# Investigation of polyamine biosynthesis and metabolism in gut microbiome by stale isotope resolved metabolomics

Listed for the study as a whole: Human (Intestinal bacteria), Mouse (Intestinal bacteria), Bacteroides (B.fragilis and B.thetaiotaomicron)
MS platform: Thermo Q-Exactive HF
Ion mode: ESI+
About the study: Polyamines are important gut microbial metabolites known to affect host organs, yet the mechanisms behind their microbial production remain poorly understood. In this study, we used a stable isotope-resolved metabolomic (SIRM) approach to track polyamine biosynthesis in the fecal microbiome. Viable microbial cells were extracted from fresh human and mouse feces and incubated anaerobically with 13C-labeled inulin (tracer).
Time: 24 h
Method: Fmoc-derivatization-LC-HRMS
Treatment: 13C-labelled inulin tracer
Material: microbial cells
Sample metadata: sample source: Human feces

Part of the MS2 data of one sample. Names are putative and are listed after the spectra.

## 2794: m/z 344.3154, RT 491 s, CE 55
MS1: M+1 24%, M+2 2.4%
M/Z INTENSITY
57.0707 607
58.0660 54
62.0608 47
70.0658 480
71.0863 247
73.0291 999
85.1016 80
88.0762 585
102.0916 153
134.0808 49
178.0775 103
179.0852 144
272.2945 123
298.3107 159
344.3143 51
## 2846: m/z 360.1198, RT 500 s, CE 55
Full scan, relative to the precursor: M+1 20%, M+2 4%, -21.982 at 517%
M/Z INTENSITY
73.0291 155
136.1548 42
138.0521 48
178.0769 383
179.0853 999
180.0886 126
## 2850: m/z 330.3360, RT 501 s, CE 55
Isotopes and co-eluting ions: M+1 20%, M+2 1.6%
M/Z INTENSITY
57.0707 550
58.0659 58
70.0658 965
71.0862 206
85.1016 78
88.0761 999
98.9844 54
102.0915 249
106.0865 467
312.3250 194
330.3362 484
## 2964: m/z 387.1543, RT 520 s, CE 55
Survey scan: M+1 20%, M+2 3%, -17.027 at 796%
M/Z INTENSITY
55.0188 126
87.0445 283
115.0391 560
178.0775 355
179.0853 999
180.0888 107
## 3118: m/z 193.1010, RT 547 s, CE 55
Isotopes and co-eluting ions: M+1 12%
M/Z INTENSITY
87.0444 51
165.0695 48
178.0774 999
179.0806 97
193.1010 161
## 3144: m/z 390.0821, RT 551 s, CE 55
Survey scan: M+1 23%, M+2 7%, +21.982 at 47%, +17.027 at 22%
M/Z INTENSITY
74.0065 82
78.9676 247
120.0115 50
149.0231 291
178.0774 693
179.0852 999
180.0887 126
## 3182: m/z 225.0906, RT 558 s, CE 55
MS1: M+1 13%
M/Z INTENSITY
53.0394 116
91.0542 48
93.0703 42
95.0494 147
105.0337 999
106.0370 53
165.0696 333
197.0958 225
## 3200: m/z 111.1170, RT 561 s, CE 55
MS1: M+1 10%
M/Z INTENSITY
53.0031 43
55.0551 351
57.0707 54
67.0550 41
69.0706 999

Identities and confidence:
2794 (344.3154): Ion formula C20H42NO3+; adduct and structure open. Estimated probability 0.92.
2846 (360.1198): C20H19NNaO4+; most likely C20H19NO4 as [M+Na]+. No structure assigned. Likely class: Fluorenes. This ion alone may not settle the call.
2850 (330.3360): Ion formula C20H44NO2+; adduct and structure open.
2964 (387.1543): C20H23N2O6+; most likely C20H19NO6 as [M+NH4]+. No structure assigned. Likely class: Fluorenes.
Structure candidates for C20H19NO6 [M+NH4]+, most likely first: 17% COC(=O)CCC(=O)ONC(=O)OCC1c2ccccc2-c2ccccc21 (in silico) | 83% other
3118 (193.1010): Ion formula C15H13+; adduct and structure open.
Structure candidates for C15H14O [M+H-H2O]+, most likely first: 9% 10-methyl-9,10-dihydroanthracen-9-ol, CC1c2ccccc2C(O)c2ccccc21 | 7% p-Methoxystilbene, COc1ccc(C=Cc2ccccc2)cc1 | 84% other
3144 (390.0821): Ion formula C19H20NO4S2+; adduct and structure open. Likely class: Fluorenes.
3182 (225.0906): Ion formula C15H13O2+; adduct and structure open.
Structure candidates for C15H14O3 [M+H-H2O]+, most likely first: 12% methyl 2-hydroxy-2,2-diphenylacetate, COC(=O)C(O)(c1ccccc1)c1ccccc1 | 6% 2-hydroxy-2-methoxy-1,2-diphenylethanone, COC(O)(C(=O)c1ccccc1)c1ccccc1 (in silico) | 82% other
3200 (111.1170): Ion formula C8H15+; adduct and structure open.
